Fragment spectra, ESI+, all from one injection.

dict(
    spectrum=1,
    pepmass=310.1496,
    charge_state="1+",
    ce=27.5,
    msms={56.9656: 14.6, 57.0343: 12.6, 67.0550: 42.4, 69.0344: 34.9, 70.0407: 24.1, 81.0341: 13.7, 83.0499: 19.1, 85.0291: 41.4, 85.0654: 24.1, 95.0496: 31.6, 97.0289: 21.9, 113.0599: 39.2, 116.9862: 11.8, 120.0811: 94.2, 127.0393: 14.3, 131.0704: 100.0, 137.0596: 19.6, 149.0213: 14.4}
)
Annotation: Composition C12H24NO8+; not identified further. Estimated probability 1.00.
Peak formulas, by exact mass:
  137.0596: C8H9O2+
  131.0704: C6H11O3+
  127.0393: C6H7O3+
  113.0599: C6H9O2+
  97.0289: C5H5O2+
  95.0496: C6H7O+
  85.0654: C5H9O+
  85.0291: C4H5O2+
  83.0499: C5H7O+
  81.0341: C5H5O+
  69.0344: C4H5O+
  67.0550: C5H7+
  57.0343: C3H5O+

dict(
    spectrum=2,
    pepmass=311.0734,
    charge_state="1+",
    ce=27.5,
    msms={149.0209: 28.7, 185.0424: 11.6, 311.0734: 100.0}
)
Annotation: C12H16NaO8+; most likely C12H16O8 as [M+Na]+. No structure assigned. Estimated probability 0.97.
Ranked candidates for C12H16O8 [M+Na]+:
  Cc1occc(=O)c1OC1OC(CO)C(O)C(O)C1O (0.36)
  Glucosylisomaltol, CC(=O)c1occc1OC1OC(CO)C(O)C(O)C1O (0.12)
  4-(beta-d-glucopyranosyloxy)-6-methyl-2h-pyran-2-one, Cc1cc(OC2OC(CO)C(O)C(O)C2O)cc(=O)o1 (0.10)
  not listed (0.42)
Peak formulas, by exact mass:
  311.0734: C12H16NaO8+ precursor
  185.0424: C6H10NaO5+
  149.0209: C6H6NaO3+

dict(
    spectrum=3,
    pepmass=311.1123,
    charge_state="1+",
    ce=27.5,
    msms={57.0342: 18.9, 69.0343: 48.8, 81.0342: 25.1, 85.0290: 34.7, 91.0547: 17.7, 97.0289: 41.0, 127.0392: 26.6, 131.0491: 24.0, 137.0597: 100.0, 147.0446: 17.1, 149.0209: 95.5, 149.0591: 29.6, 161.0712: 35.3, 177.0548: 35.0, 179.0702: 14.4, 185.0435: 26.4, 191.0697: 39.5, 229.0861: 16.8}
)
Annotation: Composition C15H19O7+; not identified further. Estimated probability 0.98.
Peak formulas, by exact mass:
  229.0861: C14H13O3+
  191.0697: C11H11O3+
  179.0702: C10H11O3+
  177.0548: C10H9O3+
  149.0591: C9H9O2+
  147.0446: C9H7O2+
  137.0597: C8H9O2+
  131.0491: C9H7O+
  127.0392: C6H7O3+
  97.0289: C5H5O2+
  91.0547: C7H7+
  85.0290: C4H5O2+
  81.0342: C5H5O+
  69.0343: C4H5O+
  57.0342: C3H5O+

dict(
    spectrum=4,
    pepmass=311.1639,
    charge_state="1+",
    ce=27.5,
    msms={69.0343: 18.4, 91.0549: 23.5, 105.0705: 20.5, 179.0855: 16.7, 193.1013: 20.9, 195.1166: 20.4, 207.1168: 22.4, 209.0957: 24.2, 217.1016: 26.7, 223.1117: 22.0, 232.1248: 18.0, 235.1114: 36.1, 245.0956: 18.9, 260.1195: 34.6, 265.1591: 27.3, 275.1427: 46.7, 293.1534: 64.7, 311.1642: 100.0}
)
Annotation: Composition C20H23O3+; not identified further. Estimated probability 1.00.
Peak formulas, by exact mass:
  311.1642: C20H23O3+ precursor
  293.1534: C20H21O2+
  275.1427: C20H19O+
  265.1591: C19H21O+
  260.1195: C19H16O+•
  245.0956: C18H13O+
  235.1114: C17H15O+
  232.1248: C18H16+•
  223.1117: C16H15O+
  217.1016: C17H13+
  209.0957: C15H13O+
  207.1168: C16H15+
  195.1166: C15H15+
  193.1013: C15H13+
  179.0855: C14H11+
  105.0705: C8H9+
  91.0549: C7H7+
  69.0343: C4H5O+

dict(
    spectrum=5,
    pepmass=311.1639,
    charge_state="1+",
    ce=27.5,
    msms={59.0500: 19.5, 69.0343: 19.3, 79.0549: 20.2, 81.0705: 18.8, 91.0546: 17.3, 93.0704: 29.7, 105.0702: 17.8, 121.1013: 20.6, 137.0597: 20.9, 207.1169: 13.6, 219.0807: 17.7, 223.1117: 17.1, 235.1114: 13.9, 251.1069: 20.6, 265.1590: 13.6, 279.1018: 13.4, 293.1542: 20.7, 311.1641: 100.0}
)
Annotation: Composition C20H23O3+; not identified further. Estimated probability 0.99.
Peak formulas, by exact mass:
  311.1641: C20H23O3+ precursor
  293.1542: C20H21O2+
  265.1590: C19H21O+
  251.1069: C17H15O2+
  235.1114: C17H15O+
  223.1117: C16H15O+
  207.1169: C16H15+
  137.0597: C8H9O2+
  121.1013: C9H13+
  105.0702: C8H9+
  93.0704: C7H9+
  91.0546: C7H7+
  81.0705: C6H9+
  79.0549: C6H7+
  69.0343: C4H5O+
  59.0500: C3H7O+

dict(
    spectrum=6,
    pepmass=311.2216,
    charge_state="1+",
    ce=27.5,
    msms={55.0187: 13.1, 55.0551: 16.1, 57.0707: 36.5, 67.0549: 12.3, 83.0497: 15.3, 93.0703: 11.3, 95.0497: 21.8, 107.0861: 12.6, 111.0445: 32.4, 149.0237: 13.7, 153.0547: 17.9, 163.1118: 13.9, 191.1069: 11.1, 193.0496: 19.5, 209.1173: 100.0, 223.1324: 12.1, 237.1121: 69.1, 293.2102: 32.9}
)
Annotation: Composition C18H31O4+; not identified further. Estimated probability 0.99.
Peak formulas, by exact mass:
  223.1324: C13H19O3+
  209.1173: C12H17O3+
  163.1118: C11H15O+
  153.0547: C8H9O3+
  111.0445: C6H7O2+
  107.0861: C8H11+
  95.0497: C6H7O+
  93.0703: C7H9+
  83.0497: C5H7O+
  67.0549: C5H7+
  57.0707: C4H9+
  55.0551: C4H7+
  55.0187: C3H3O+

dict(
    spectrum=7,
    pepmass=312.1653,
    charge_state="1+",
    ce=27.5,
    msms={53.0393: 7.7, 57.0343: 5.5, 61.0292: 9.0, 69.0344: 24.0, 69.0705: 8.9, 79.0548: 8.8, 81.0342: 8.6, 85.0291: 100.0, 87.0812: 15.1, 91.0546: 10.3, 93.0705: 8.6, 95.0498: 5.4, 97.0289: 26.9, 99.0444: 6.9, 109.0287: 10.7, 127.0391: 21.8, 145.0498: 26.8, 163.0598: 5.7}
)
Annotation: C12H26NO8+; most likely C12H22O8 as [M+NH4]+. No structure assigned. Estimated probability 0.95.
Peak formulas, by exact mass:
  163.0598: C6H11O5+
  145.0498: C6H9O4+
  127.0391: C6H7O3+
  109.0287: C6H5O2+
  99.0444: C5H7O2+
  97.0289: C5H5O2+
  95.0498: C6H7O+
  93.0705: C7H9+
  91.0546: C7H7+
  87.0812: C5H11O+
  85.0291: C4H5O2+
  81.0342: C5H5O+
  79.0548: C6H7+
  69.0705: C5H9+
  69.0344: C4H5O+
  61.0292: C2H5O2+
  57.0343: C3H5O+
  53.0393: C4H5+

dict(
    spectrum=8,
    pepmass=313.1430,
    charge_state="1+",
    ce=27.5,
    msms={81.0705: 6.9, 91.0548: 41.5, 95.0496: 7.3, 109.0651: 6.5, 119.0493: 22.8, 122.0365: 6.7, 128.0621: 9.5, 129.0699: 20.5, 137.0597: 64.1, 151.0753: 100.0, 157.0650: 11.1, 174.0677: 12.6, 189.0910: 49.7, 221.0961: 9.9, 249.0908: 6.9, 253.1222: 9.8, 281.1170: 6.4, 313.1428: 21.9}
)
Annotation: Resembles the [M+H-H2O]+ spectrum of 1-(4-hydroxy-3-methoxyphenyl)-6-methoxy-2,3-dimethyl-3,4-dihydro-1H-naphthalene-2,7-diol (COc1cc(C2c3cc(O)c(OC)cc3CC(C)C2(C)O)ccc1O, m/z 327.1591); the precursor differs by -CH2. That gives C19H21O4+. Treat the relationship as a lead only.
Peak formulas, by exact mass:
  313.1428: C19H21O4+ precursor
  189.0910: C12H13O2+
  174.0677: C11H10O2+•
  157.0650: C11H9O+
  151.0753: C9H11O2+
  137.0597: C8H9O2+
  129.0699: C10H9+
  119.0493: C8H7O+
  91.0548: C7H7+

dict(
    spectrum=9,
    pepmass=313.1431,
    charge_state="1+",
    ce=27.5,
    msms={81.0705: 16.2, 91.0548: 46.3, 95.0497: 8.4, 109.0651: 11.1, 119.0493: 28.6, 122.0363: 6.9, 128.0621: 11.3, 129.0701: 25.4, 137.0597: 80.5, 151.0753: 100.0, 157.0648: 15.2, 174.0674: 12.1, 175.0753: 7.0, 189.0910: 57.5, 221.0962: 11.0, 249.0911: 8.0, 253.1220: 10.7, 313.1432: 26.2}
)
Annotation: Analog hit: 1-(4-hydroxy-3-methoxyphenyl)-6-methoxy-2,3-dimethyl-3,4-dihydro-1H-naphthalene-2,7-diol | COc1cc(C2c3cc(O)c(OC)cc3CC(C)C2(C)O)ccc1O | [M+H-H2O]+ | delta -14.0157 | -CH2. That gives C19H21O4+. The scaffold is a hypothesis.
Peak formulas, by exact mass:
  313.1432: C19H21O4+ precursor
  189.0910: C12H13O2+
  175.0753: C11H11O2+
  174.0674: C11H10O2+•
  157.0648: C11H9O+
  151.0753: C9H11O2+
  137.0597: C8H9O2+
  129.0701: C10H9+
  128.0621: C10H8+•
  119.0493: C8H7O+
  91.0548: C7H7+

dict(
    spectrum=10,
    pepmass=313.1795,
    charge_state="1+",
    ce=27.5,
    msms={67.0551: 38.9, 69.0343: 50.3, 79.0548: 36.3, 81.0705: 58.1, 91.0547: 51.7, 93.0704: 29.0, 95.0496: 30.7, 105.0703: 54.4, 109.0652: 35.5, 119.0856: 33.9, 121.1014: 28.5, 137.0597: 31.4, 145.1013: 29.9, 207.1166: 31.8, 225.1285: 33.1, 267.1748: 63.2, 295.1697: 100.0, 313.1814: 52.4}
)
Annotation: Composition C20H25O3+; not identified further. Estimated probability 1.00.
Peak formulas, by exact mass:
  313.1814: C20H25O3+ precursor
  295.1697: C20H23O2+
  267.1748: C19H23O+
  225.1285: C16H17O+
  207.1166: C16H15+
  145.1013: C11H13+
  137.0597: C8H9O2+
  121.1014: C9H13+
  119.0856: C9H11+
  109.0652: C7H9O+
  105.0703: C8H9+
  95.0496: C6H7O+
  93.0704: C7H9+
  91.0547: C7H7+
  81.0705: C6H9+
  79.0548: C6H7+
  69.0343: C4H5O+
  67.0551: C5H7+

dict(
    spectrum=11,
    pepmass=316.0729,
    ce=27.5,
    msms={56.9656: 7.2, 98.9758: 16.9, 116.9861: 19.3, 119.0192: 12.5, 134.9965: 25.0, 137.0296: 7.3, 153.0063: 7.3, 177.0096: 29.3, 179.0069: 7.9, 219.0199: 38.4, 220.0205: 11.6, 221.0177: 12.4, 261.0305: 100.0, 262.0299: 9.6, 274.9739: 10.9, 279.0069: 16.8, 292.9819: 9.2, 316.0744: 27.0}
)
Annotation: Unassigned.

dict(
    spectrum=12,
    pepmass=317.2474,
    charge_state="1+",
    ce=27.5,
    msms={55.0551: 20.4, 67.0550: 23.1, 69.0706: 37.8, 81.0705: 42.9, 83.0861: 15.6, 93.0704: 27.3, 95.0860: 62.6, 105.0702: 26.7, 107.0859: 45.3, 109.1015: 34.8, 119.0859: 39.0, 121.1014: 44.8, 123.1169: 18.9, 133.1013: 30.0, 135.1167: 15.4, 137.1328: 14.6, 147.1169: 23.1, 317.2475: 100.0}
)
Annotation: Composition C21H33O2+; not identified further. Estimated probability 1.00.
Peak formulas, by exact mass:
  317.2475: C21H33O2+ precursor
  147.1169: C11H15+
  137.1328: C10H17+
  135.1167: C10H15+
  133.1013: C10H13+
  123.1169: C9H15+
  121.1014: C9H13+
  119.0859: C9H11+
  109.1015: C8H13+
  107.0859: C8H11+
  105.0702: C8H9+
  95.0860: C7H11+
  93.0704: C7H9+
  83.0861: C6H11+
  81.0705: C6H9+
  69.0706: C5H9+
  67.0550: C5H7+
  55.0551: C4H7+

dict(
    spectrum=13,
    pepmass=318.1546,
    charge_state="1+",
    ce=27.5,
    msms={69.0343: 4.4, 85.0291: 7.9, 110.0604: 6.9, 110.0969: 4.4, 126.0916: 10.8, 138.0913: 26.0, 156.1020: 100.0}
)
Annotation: C14H24NO7+; most likely C14H23NO7 as [M+H]+. No structure assigned. Estimated probability 0.98.
Peak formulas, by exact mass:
  156.1020: C8H14NO2+
  138.0913: C8H12NO+
  126.0916: C7H12NO+
  110.0969: C7H12N+
  110.0604: C6H8NO+
  85.0291: C4H5O2+
  69.0343: C4H5O+

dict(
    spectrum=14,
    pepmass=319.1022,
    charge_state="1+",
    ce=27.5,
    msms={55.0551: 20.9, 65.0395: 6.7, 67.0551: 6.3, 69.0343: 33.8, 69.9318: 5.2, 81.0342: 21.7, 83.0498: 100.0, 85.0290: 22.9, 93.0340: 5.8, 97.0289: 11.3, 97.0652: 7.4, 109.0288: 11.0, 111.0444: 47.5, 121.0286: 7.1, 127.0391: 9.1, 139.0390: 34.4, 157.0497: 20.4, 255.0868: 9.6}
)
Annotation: Composition C13H19O9+; not identified further. Estimated probability 0.99.
Peak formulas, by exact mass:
  255.0868: C12H15O6+
  157.0497: C7H9O4+
  139.0390: C7H7O3+
  127.0391: C6H7O3+
  121.0286: C7H5O2+
  111.0444: C6H7O2+
  109.0288: C6H5O2+
  97.0652: C6H9O+
  97.0289: C5H5O2+
  93.0340: C6H5O+
  85.0290: C4H5O2+
  83.0498: C5H7O+
  81.0342: C5H5O+
  69.0343: C4H5O+
  67.0551: C5H7+
  65.0395: C5H5+
  55.0551: C4H7+

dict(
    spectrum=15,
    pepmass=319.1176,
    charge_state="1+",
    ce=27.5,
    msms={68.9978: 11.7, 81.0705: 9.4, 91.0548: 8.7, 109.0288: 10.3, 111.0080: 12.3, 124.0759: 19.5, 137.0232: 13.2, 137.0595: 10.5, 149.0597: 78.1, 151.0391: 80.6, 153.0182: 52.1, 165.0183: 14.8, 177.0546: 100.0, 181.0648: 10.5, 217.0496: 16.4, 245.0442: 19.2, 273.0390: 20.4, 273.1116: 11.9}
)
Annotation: C17H19O6+; most likely C17H18O6 as [M+H]+. No structure assigned. Estimated probability 0.92.
Ranked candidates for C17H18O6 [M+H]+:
  Erone, COc1cc(C(=O)C(CO)Oc2ccccc2OC)ccc1O (0.27)
  COc1cc(C(=O)C(CO)c2ccc(O)c(OC)c2)ccc1O (0.23)
  COc1ccc(C(=O)C(O)Cc2ccc(O)c(OC)c2)c(O)c1 (0.04)
  COc1ccc(O)c(C(=O)C(CO)c2ccc(OC)c(O)c2)c1 (0.03)
  not listed (0.43)
Peak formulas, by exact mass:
  273.1116: C16H17O4+
  245.0442: C13H9O5+
  217.0496: C12H9O4+
  181.0648: C13H9O+
  177.0546: C10H9O3+
  165.0183: C8H5O4+
  153.0182: C7H5O4+
  151.0391: C8H7O3+
  149.0597: C9H9O2+
  137.0595: C8H9O2+
  137.0232: C7H5O3+
  111.0080: C5H3O3+
  109.0288: C6H5O2+
  91.0548: C7H7+
  81.0705: C6H9+
  68.9978: C3HO2+

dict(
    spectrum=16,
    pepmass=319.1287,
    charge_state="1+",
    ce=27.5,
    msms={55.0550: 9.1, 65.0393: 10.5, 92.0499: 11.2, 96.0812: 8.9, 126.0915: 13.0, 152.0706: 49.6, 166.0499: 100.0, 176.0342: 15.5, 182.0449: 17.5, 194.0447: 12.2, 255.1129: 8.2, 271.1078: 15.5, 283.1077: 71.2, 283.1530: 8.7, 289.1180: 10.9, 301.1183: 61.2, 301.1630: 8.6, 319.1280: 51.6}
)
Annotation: C16H19N2O5+; most likely C16H18N2O5 as [M+H]+. No structure assigned. Estimated probability 0.78.
Peak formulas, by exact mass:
  319.1280: C16H19N2O5+ precursor
  301.1183: C16H17N2O4+
  289.1180: C15H17N2O4+
  283.1077: C16H15N2O3+
  271.1078: C15H15N2O3+
  255.1129: C15H15N2O2+
  194.0447: C9H8NO4+
  182.0449: C8H8NO4+
  176.0342: C9H6NO3+
  166.0499: C8H8NO3+
  152.0706: C8H10NO2+
  126.0915: C7H12NO+
  96.0812: C6H10N+
  92.0499: C6H6N+
  65.0393: C5H5+
  55.0550: C4H7+

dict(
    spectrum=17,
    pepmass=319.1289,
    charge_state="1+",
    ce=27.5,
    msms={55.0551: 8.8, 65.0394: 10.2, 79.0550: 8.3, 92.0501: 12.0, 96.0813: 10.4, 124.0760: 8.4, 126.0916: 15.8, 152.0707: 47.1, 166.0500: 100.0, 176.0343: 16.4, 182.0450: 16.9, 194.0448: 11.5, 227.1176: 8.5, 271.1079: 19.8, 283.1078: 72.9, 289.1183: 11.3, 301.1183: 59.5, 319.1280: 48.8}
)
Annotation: C16H19N2O5+; most likely C16H18N2O5 as [M+H]+. No structure assigned. Estimated probability 0.79.
Peak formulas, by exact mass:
  319.1280: C16H19N2O5+ precursor
  301.1183: C16H17N2O4+
  289.1183: C15H17N2O4+
  283.1078: C16H15N2O3+
  271.1079: C15H15N2O3+
  227.1176: C14H15N2O+
  194.0448: C9H8NO4+
  182.0450: C8H8NO4+
  176.0343: C9H6NO3+
  166.0500: C8H8NO3+
  152.0707: C8H10NO2+
  126.0916: C7H12NO+
  124.0760: C7H10NO+
  96.0813: C6H10N+
  92.0501: C6H6N+
  79.0550: C6H7+
  65.0394: C5H5+
  55.0551: C4H7+

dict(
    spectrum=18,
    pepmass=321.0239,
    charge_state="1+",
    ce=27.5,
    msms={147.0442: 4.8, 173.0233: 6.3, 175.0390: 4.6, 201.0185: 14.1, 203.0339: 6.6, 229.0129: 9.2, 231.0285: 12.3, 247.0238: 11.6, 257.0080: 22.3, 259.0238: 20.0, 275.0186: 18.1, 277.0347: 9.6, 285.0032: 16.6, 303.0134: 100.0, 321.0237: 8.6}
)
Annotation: Composition C14H9O9+; not identified further. Estimated probability 1.00.
Peak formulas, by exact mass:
  321.0237: C14H9O9+ precursor
  277.0347: C13H9O7+
  275.0186: C13H7O7+
  259.0238: C13H7O6+
  247.0238: C12H7O6+
  231.0285: C12H7O5+
  203.0339: C11H7O4+
  175.0390: C10H7O3+

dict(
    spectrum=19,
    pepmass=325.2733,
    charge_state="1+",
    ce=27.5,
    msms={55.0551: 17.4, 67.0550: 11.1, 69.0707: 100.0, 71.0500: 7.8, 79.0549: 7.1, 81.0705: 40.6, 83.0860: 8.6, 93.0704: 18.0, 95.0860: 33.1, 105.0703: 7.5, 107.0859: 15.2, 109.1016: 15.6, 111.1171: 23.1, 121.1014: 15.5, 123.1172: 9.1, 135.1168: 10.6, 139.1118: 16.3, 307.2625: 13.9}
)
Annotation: Composition C20H37O3+; not identified further. Estimated probability 1.00.
Peak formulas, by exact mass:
  307.2625: C20H35O2+
  139.1118: C9H15O+
  135.1168: C10H15+
  123.1172: C9H15+
  121.1014: C9H13+
  111.1171: C8H15+
  109.1016: C8H13+
  107.0859: C8H11+
  105.0703: C8H9+
  95.0860: C7H11+
  93.0704: C7H9+
  83.0860: C6H11+
  81.0705: C6H9+
  79.0549: C6H7+
  71.0500: C4H7O+
  69.0707: C5H9+
  67.0550: C5H7+
  55.0551: C4H7+

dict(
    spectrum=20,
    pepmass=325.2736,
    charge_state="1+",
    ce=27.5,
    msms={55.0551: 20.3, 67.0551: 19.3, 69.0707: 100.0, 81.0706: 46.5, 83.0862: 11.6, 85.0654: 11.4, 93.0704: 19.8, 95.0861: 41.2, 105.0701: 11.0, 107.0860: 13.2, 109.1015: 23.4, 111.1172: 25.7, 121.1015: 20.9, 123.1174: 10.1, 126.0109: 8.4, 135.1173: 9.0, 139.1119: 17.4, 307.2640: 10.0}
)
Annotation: Composition C20H37O3+; not identified further. Estimated probability 0.99.
Peak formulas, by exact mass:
  307.2640: C20H35O2+
  139.1119: C9H15O+
  135.1173: C10H15+
  123.1174: C9H15+
  121.1015: C9H13+
  111.1172: C8H15+
  109.1015: C8H13+
  107.0860: C8H11+
  105.0701: C8H9+
  95.0861: C7H11+
  93.0704: C7H9+
  85.0654: C5H9O+
  83.0862: C6H11+
  81.0706: C6H9+
  69.0707: C5H9+
  67.0551: C5H7+
  55.0551: C4H7+

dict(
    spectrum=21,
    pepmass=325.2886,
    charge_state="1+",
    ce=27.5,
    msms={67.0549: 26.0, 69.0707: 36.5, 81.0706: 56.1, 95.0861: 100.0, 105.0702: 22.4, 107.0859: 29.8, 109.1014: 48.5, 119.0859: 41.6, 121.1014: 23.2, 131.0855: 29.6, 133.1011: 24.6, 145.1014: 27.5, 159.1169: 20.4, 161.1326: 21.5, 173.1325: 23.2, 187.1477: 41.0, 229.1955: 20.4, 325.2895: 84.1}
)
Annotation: Composition C24H37+; not identified further. Estimated probability 0.94.
Peak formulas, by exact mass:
  325.2895: C24H37+ precursor
  229.1955: C17H25+
  187.1477: C14H19+
  173.1325: C13H17+
  161.1326: C12H17+
  159.1169: C12H15+
  145.1014: C11H13+
  133.1011: C10H13+
  131.0855: C10H11+
  121.1014: C9H13+
  119.0859: C9H11+
  109.1014: C8H13+
  107.0859: C8H11+
  105.0702: C8H9+
  95.0861: C7H11+
  81.0706: C6H9+
  69.0707: C5H9+
  67.0549: C5H7+

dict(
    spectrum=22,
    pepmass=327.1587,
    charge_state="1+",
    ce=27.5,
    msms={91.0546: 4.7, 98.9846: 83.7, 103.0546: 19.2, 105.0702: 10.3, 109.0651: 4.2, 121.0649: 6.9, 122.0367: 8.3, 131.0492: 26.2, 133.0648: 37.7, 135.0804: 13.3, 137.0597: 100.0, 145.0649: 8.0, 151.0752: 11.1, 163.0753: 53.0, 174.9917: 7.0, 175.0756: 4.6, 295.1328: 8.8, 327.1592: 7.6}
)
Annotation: Composition C20H23O4+; not identified further. Estimated probability 1.00.
Ranked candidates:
  Secoisolariciresinol, COc1cc(CC(CO)C(CO)Cc2ccc(O)c(OC)c2)ccc1O as [M+H-2H2O]+ (0.30)
  CC=Cc1cc(OC)c2c(c1)C(C)C(c1ccc(O)c(OC)c1)O2 as [M+H]+ (0.05)
  not listed (0.65)
Peak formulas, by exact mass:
  327.1592: C20H23O4+ precursor
  295.1328: C19H19O3+
  175.0756: C11H11O2+
  163.0753: C10H11O2+
  151.0752: C9H11O2+
  145.0649: C10H9O+
  137.0597: C8H9O2+
  135.0804: C9H11O+
  133.0648: C9H9O+
  131.0492: C9H7O+
  121.0649: C8H9O+
  109.0651: C7H9O+
  105.0702: C8H9+
  103.0546: C8H7+
  91.0546: C7H7+

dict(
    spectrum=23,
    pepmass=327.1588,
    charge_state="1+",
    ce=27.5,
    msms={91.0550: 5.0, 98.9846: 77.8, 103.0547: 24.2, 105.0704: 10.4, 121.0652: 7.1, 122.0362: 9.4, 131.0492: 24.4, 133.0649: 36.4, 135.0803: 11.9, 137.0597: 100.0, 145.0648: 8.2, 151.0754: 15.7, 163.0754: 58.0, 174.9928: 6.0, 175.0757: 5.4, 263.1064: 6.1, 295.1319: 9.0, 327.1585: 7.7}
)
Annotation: Composition C20H23O4+; not identified further. Estimated probability 1.00.
Ranked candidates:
  Secoisolariciresinol, COc1cc(CC(CO)C(CO)Cc2ccc(O)c(OC)c2)ccc1O as [M+H-2H2O]+ (0.30)
  COc1ccc2c(c1)CC(C1COc3ccc(OC)cc3C1)CO2 as [M+H]+ (0.03)
  not listed (0.67)
Peak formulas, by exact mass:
  327.1585: C20H23O4+ precursor
  263.1064: C18H15O2+
  175.0757: C11H11O2+
  163.0754: C10H11O2+
  151.0754: C9H11O2+
  145.0648: C10H9O+
  137.0597: C8H9O2+
  135.0803: C9H11O+
  133.0649: C9H9O+
  131.0492: C9H7O+
  121.0652: C8H9O+
  105.0704: C8H9+
  103.0547: C8H7+
  91.0550: C7H7+

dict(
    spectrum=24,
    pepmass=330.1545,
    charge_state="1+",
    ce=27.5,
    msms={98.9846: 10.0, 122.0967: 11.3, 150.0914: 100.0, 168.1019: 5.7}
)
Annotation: C15H24NO7+; most likely C15H23NO7 as [M+H]+. No structure assigned. Estimated probability 0.97.
Peak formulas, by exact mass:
  168.1019: C9H14NO2+
  150.0914: C9H12NO+
  122.0967: C8H12N+

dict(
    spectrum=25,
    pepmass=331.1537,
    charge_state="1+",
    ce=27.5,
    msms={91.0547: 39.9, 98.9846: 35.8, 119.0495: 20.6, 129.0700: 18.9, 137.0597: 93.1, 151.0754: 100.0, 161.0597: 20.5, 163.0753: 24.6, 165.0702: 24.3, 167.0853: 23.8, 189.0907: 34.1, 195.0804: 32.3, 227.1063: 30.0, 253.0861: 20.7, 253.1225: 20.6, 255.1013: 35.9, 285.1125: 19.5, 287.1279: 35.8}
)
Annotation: Composition C19H23O5+; not identified further. Estimated probability 1.00.
Peak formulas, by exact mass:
  287.1279: C17H19O4+
  285.1125: C17H17O4+
  255.1013: C16H15O3+
  253.1225: C17H17O2+
  253.0861: C16H13O3+
  227.1063: C15H15O2+
  195.0804: C14H11O+
  189.0907: C12H13O2+
  167.0853: C13H11+
  165.0702: C13H9+
  163.0753: C10H11O2+
  161.0597: C10H9O2+
  151.0754: C9H11O2+
  137.0597: C8H9O2+
  129.0700: C10H9+
  119.0495: C8H7O+
  91.0547: C7H7+

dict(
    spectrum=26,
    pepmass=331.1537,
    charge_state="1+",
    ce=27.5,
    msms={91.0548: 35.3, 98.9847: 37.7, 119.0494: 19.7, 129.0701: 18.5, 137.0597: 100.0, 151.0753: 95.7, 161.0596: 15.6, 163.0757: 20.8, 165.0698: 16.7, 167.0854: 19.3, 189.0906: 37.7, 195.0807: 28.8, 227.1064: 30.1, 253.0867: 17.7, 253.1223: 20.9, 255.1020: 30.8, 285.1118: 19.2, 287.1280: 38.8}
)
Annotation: Composition C19H23O5+; not identified further. Estimated probability 1.00.
Peak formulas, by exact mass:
  287.1280: C17H19O4+
  285.1118: C17H17O4+
  255.1020: C16H15O3+
  253.1223: C17H17O2+
  253.0867: C16H13O3+
  227.1064: C15H15O2+
  195.0807: C14H11O+
  189.0906: C12H13O2+
  167.0854: C13H11+
  165.0698: C13H9+
  163.0757: C10H11O2+
  161.0596: C10H9O2+
  151.0753: C9H11O2+
  137.0597: C8H9O2+
  129.0701: C10H9+
  119.0494: C8H7O+
  91.0548: C7H7+

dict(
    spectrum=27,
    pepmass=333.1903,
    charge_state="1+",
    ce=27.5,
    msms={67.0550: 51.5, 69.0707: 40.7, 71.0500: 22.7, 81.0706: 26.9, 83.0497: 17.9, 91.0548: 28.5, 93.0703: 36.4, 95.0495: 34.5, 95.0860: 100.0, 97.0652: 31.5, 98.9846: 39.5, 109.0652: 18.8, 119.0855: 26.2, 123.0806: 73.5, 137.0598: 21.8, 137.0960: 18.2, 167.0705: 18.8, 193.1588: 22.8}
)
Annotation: C16H29O7+; most likely C16H28O7 as [M+H]+. No structure assigned. Estimated probability 0.92.
Peak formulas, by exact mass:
  193.1588: C13H21O+
  167.0705: C9H11O3+
  137.0960: C9H13O+
  137.0598: C8H9O2+
  123.0806: C8H11O+
  119.0855: C9H11+
  109.0652: C7H9O+
  97.0652: C6H9O+
  95.0860: C7H11+
  95.0495: C6H7O+
  93.0703: C7H9+
  91.0548: C7H7+
  83.0497: C5H7O+
  81.0706: C6H9+
  71.0500: C4H7O+
  69.0707: C5H9+
  67.0550: C5H7+

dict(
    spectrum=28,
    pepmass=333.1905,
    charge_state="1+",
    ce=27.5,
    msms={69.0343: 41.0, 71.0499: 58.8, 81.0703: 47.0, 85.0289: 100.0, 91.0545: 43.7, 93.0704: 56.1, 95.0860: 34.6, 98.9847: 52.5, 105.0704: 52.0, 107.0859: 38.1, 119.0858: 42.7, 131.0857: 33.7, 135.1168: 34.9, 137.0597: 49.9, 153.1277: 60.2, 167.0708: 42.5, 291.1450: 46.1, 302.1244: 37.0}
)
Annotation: C16H29O7+; most likely C16H28O7 as [M+H]+. No structure assigned. Estimated probability 0.95.
Peak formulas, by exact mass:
  291.1450: C13H23O7+
  167.0708: C9H11O3+
  153.1277: C10H17O+
  137.0597: C8H9O2+
  135.1168: C10H15+
  131.0857: C10H11+
  119.0858: C9H11+
  107.0859: C8H11+
  105.0704: C8H9+
  95.0860: C7H11+
  93.0704: C7H9+
  91.0545: C7H7+
  85.0289: C4H5O2+
  81.0703: C6H9+
  71.0499: C4H7O+
  69.0343: C4H5O+

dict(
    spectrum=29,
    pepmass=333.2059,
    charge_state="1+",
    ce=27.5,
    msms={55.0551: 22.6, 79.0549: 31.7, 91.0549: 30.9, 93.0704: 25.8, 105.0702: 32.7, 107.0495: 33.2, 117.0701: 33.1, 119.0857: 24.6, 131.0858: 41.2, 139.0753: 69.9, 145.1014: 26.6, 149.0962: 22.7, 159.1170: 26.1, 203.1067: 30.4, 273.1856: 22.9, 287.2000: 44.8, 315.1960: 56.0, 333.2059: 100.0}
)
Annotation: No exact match. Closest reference: 12,15-dihydroxy-7-methyl-8-oxabicyclo[11.3.0]hexadeca-2,10-dien-9-one, CC1CCCC=CC2CC(O)CC2C(O)C=CC(=O)O1 ([M+H-H2O]+ 263.1642), shifted by +70.0419 (+C4H6O). That gives C20H29O4+. The scaffold is a hypothesis.
Peak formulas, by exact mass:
  333.2059: C20H29O4+ precursor
  315.1960: C20H27O3+
  287.2000: C19H27O2+
  203.1067: C13H15O2+
  159.1170: C12H15+
  149.0962: C10H13O+
  145.1014: C11H13+
  131.0858: C10H11+
  119.0857: C9H11+
  117.0701: C9H9+
  107.0495: C7H7O+
  105.0702: C8H9+
  93.0704: C7H9+
  91.0549: C7H7+
  79.0549: C6H7+
  55.0551: C4H7+

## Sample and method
Study organism: Triadica sebifera
Mass spectrometer: Q Exactive
Dataset: Reference metabolome of Triadica sebifera, several tissues, redundant spectra removed
